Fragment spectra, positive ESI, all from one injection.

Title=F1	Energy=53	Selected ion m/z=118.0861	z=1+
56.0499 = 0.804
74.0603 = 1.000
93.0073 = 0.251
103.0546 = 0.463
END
Composition C5H12NO2+; not identified further. Estimated probability 0.99. Eluted at 15.7 min.
Assigned peaks: m/z 74.0603 C3H8NO+ loss of C2H4O; m/z 56.0499 C3H6N+ loss of C2H6O2

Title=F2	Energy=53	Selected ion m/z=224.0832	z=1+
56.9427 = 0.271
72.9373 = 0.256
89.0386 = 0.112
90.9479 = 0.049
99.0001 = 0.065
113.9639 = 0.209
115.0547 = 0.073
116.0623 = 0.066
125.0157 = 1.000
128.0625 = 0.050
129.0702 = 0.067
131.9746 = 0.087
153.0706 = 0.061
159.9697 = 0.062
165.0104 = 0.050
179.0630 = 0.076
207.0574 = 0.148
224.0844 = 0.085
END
Composition C12H15ClNO+; not identified further. Likely class: Benzene and substituted derivatives. Estimated probability 1.00. Eluted at 15.8 min.
Assigned peaks: m/z 224.0844 precursor; m/z 207.0574 C12H12ClO+ loss of NH3; m/z 179.0630 C11H12Cl+ loss of CH3NO; m/z 165.0104 C9H6ClO+ loss of C3H9N; m/z 129.0702 C10H9+ loss of C2H6ClNO; m/z 125.0157 C7H6Cl+ loss of C5H9NO; m/z 115.0547 C9H7+; m/z 99.0001 C5H4Cl+; m/z 89.0386 C7H5+

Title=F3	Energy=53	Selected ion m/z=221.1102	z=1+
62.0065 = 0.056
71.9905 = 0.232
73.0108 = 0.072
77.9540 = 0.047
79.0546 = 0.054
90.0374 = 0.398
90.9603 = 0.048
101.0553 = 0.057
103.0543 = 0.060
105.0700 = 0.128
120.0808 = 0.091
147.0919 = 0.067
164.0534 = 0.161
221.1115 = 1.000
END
C12H16N2S, [M+H]+: Xylazine or an isomer (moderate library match). Cc1cccc(C)c1NC1=NCCCS1. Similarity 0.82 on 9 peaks. Eluted at 15.8 min.
Assigned peaks: m/z 221.1115 precursor; m/z 164.0534 C9H10NS+ loss of C3H7N; m/z 147.0919 C9H11N2+ loss of C3H6S; m/z 120.0808 C8H10N+; m/z 105.0700 C8H9+; m/z 103.0543 C8H7+; m/z 90.0374 C3H8NS+; m/z 73.0108 C3H5S+; m/z 71.9905 C2H2NS+; m/z 62.0065 CH4NS+

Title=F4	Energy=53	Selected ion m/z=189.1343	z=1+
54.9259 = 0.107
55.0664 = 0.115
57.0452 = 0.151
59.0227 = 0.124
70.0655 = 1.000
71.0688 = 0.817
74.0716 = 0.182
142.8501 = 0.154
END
Likely formula C7H16N4O2 ([M+H]+, ion C7H17N4O2+). Estimated probability 0.98. Eluted at 15.8 min.
Candidates for C7H16N4O2 [M+H]+, with the chance of each: Targinine, CNC(=N)NCCCC(N)C(=O)O (0.37); N(5)-methyl-arginine, CN(CCCC(N)C(=O)O)C(=N)N (0.13); something else (0.50)
Assigned peaks: m/z 70.0655 C4H8N+; m/z 57.0452 C2H5N2+

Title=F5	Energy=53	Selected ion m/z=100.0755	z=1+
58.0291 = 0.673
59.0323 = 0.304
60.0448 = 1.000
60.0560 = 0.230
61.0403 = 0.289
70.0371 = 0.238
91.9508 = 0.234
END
Composition C5H10NO+; not identified further. Estimated probability 1.00. Eluted at 15.8 min.
Assigned peaks: m/z 60.0448 C2H6NO+ loss of C3H4; m/z 58.0291 C2H4NO+ loss of C3H6

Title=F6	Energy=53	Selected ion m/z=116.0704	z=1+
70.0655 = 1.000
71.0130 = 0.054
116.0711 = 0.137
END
Likely formula C5H9NO2 ([M+H]+, ion C5H10NO2+). Estimated probability 0.88. Eluted at 15.9 min.
Candidates for C5H9NO2 [M+H]+, with the chance of each: Proline, O=C(O)C1CCCN1 (0.41); something else (0.59)
Assigned peaks: m/z 116.0711 precursor; m/z 71.0130 C3H3O2+ loss of C2H7N; m/z 70.0655 C4H8N+ loss of CH2O2

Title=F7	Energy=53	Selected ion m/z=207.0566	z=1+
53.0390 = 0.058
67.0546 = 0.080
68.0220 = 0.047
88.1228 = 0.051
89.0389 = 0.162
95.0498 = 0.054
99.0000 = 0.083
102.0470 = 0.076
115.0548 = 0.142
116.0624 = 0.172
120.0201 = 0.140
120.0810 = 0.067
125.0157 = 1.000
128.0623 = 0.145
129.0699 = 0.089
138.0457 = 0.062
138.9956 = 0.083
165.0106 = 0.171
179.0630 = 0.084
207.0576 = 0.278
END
Composition C12H12ClO+; not identified further. Estimated probability 0.99. Eluted at 15.9 min.
Assigned peaks: m/z 207.0576 precursor; m/z 179.0630 C11H12Cl+ loss of CO; m/z 165.0106 C9H6ClO+ loss of C3H6; m/z 138.9956 C7H4ClO+ loss of C5H8; m/z 129.0699 C10H9+ loss of C2H3ClO; m/z 128.0623 C10H8+•; m/z 125.0157 C7H6Cl+ loss of C5H6O; m/z 116.0624 C9H8+•; m/z 115.0548 C9H7+ loss of C3H5ClO; m/z 99.0000 C5H4Cl+; m/z 95.0498 C6H7O+; m/z 89.0389 C7H5+; m/z 67.0546 C5H7+; m/z 53.0390 C4H5+

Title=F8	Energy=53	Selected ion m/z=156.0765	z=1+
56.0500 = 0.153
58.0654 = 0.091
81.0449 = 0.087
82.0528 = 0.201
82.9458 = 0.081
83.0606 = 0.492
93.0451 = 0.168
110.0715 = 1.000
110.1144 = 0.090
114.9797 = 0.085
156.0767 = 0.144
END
Neutral formula C6H9N3O2 ([M+H]+); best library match histidine, SMILES C(N)(Cc1c[nH]cn1)C(=O)O. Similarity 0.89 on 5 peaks. Eluted at 15.9 min.
Assigned peaks: m/z 156.0767 precursor; m/z 110.0715 C5H8N3+ histidine immonium; m/z 93.0451 C5H5N2+ loss of CH5NO2; m/z 83.0606 C4H7N2+ loss of C2H3NO2; m/z 56.0500 C3H6N+

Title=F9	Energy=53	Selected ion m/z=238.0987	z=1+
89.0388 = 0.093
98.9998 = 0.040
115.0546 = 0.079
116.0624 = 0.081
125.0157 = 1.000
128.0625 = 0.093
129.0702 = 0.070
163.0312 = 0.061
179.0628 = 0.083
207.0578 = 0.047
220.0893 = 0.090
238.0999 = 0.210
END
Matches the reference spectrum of Ketamine. Formula C13H16ClNO, ion [M+H]+, structure CNC1(c2ccccc2Cl)CCCCC1=O. Isomers are not excluded. Eluted at 15.9 min.
Assigned peaks: m/z 238.0999 precursor; m/z 163.0312 C10H8Cl+ loss of C3H9NO; m/z 129.0702 C10H9+; m/z 125.0157 C7H6Cl+ chlorobenzyl; m/z 115.0546 C9H7+; m/z 98.9998 C5H4Cl+; m/z 89.0388 C7H5+

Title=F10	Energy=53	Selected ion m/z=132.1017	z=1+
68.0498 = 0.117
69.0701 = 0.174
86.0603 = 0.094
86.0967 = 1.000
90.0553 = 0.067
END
Likely formula C6H13NO2 ([M+H]+, ion C6H14NO2+). Estimated probability 0.89. Eluted at 15.9 min.
Candidates for C6H13NO2 [M+H]+, with the chance of each: Leucine, CC(C)CC(N)C(=O)O (0.27); Norleucine, CCCCC(N)C(=O)O (0.04); something else (0.69)
Assigned peaks: m/z 90.0553 C3H8NO2+ loss of C3H6; m/z 86.0967 C5H12N+ loss of CH2O2; m/z 86.0603 C4H8NO+ loss of C2H6O; m/z 69.0701 C5H9+ loss of CH5NO2; m/z 68.0498 C4H6N+ loss of C2H8O2

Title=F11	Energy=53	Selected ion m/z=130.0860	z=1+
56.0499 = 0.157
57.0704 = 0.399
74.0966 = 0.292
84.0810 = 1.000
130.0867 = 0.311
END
Likely formula C6H11NO2 ([M+H]+, ion C6H12NO2+). Estimated probability 0.99. Eluted at 16.0 min.
Assigned peaks: m/z 130.0867 precursor; m/z 84.0810 C5H10N+ loss of CH2O2; m/z 74.0966 C4H12N+ loss of C2O2; m/z 57.0704 C4H9+ loss of C2H3NO2; m/z 56.0499 C3H6N+ loss of C3H6O2

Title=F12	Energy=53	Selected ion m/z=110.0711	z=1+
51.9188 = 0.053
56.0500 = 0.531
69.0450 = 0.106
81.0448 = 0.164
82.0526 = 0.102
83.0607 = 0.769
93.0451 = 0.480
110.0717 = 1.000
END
Composition C5H8N3+; not identified further. Possibly formed in the source. Estimated probability 1.00. Eluted at 16.0 min.
Assigned peaks: m/z 110.0717 precursor; m/z 93.0451 C5H5N2+ loss of NH3; m/z 83.0607 C4H7N2+ loss of HCN; m/z 81.0448 C4H5N2+ loss of CH3N; m/z 69.0450 C3H5N2+ loss of C2H3N; m/z 56.0500 C3H6N+ loss of C2H2N2

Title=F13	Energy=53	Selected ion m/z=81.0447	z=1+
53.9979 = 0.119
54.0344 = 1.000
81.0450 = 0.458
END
Likely formula C4H4N2 ([M+H]+, ion C4H5N2+). Estimated probability 0.90. Eluted at 16.0 min.
Candidates for C4H4N2 [M+H]+, with the chance of each: Pyrimidine, c1cncnc1 (0.37); Pyrazine, c1cnccn1 (0.20); Pyridazine, c1ccnnc1 (0.06); something else (0.37)
Assigned peaks: m/z 81.0450 precursor; m/z 54.0344 C3H4N+ loss of HCN

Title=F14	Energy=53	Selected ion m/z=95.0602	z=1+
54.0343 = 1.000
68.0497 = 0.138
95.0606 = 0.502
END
Composition C5H7N2+; not identified further. Estimated probability 1.00. Eluted at 16.1 min.
Assigned peaks: m/z 95.0606 precursor; m/z 68.0497 C4H6N+ loss of HCN; m/z 54.0343 C3H4N+ loss of C2H3N

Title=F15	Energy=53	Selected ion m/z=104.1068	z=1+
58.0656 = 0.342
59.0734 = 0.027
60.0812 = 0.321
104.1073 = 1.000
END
[M]+ of C5H14NO: Choline, C[N+](C)(C)CCO. Estimated probability 0.92. Eluted at 16.1 min.
Candidates for C5H14NO [M]+, with the chance of each: Choline, C[N+](C)(C)CCO (0.92); something else (0.08)
Assigned peaks: m/z 104.1073 precursor; m/z 60.0812 C3H10N+ protonated trimethylamine; m/z 58.0656 C3H8N+ dimethyliminium

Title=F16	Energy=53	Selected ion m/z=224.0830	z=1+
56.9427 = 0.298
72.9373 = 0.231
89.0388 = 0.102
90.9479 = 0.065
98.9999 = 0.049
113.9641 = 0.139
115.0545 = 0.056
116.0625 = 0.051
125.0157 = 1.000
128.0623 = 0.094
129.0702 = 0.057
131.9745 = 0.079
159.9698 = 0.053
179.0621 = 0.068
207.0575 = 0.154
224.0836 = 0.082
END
Composition C12H15ClNO+; not identified further. Estimated probability 1.00. Eluted at 16.1 min.
Assigned peaks: m/z 224.0836 precursor; m/z 207.0575 C12H12ClO+ loss of NH3; m/z 179.0621 C11H12Cl+ loss of CH3NO; m/z 129.0702 C10H9+ loss of C2H6ClNO; m/z 125.0157 C7H6Cl+ loss of C5H9NO; m/z 115.0545 C9H7+; m/z 98.9999 C5H4Cl+; m/z 89.0388 C7H5+

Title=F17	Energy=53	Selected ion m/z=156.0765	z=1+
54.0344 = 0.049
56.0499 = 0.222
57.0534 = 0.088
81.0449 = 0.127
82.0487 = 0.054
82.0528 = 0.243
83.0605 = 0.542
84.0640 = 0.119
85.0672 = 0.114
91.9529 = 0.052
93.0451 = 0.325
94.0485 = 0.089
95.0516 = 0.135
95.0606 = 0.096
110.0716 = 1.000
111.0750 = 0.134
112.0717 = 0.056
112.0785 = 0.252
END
Formula C6H9N3O2, ion [M+H]+. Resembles histidine (c1nc(CC(N)C(=O)O)c[nH]1) but not peak for peak; possibly an isomer. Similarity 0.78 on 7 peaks. Eluted at 16.2 min.
Assigned peaks: m/z 110.0716 C5H8N3+ loss of CH2O2; m/z 95.0606 C5H7N2+ loss of CH3NO2; m/z 93.0451 C5H5N2+ loss of CH5NO2; m/z 83.0605 C4H7N2+ loss of C2H3NO2; m/z 81.0449 C4H5N2+ loss of C2H5NO2; m/z 56.0499 C3H6N+; m/z 54.0344 C3H4N+

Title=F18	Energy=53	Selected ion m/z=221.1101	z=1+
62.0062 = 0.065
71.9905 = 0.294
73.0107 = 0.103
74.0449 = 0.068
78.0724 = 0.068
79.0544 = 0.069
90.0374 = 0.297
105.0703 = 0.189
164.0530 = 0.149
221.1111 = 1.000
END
Tentative: Xylazine (C12H16N2S, [M+H]+), Cc1cccc(C)c1NC1=NCCCS1, or a close isomer. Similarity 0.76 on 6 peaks. Eluted at 16.2 min.
Assigned peaks: m/z 221.1111 precursor; m/z 164.0530 C9H10NS+ loss of C3H7N; m/z 105.0703 C8H9+; m/z 90.0374 C3H8NS+; m/z 73.0107 C3H5S+; m/z 71.9905 C2H2NS+; m/z 62.0062 CH4NS+

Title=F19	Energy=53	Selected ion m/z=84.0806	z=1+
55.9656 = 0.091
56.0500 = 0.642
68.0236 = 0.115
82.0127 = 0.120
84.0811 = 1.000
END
Composition C5H10N+; not identified further. Possibly formed in the source. Estimated probability 1.00. Eluted at 16.2 min.
Assigned peaks: m/z 84.0811 precursor; m/z 56.0500 C3H6N+ loss of C2H4

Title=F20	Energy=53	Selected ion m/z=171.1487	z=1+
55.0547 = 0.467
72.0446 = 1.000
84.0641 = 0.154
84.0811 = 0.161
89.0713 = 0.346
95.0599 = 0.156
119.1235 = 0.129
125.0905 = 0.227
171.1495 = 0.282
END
Likely formula C9H18N2O ([M+H]+, ion C9H19N2O+). Estimated probability 0.96. Eluted at 16.2 min.
Assigned peaks: m/z 171.1495 precursor; m/z 89.0713 C3H9N2O+ loss of C6H10; m/z 84.0811 C5H10N+ loss of C4H9NO; m/z 72.0446 C3H6NO+ loss of C6H13N; m/z 55.0547 C4H7+

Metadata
Organism or sample type: Rattus norvegicus
MS platform: Thermo Q Exactive Orbitrap
Study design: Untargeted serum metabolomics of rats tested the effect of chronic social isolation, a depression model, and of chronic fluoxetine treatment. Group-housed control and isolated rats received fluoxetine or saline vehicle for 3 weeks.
Dose: 15 mg/kg/day
Treatment: fluoxetine
Material: serum
Time: 3 weeks treatment
Health: control (group housed)
Dataset: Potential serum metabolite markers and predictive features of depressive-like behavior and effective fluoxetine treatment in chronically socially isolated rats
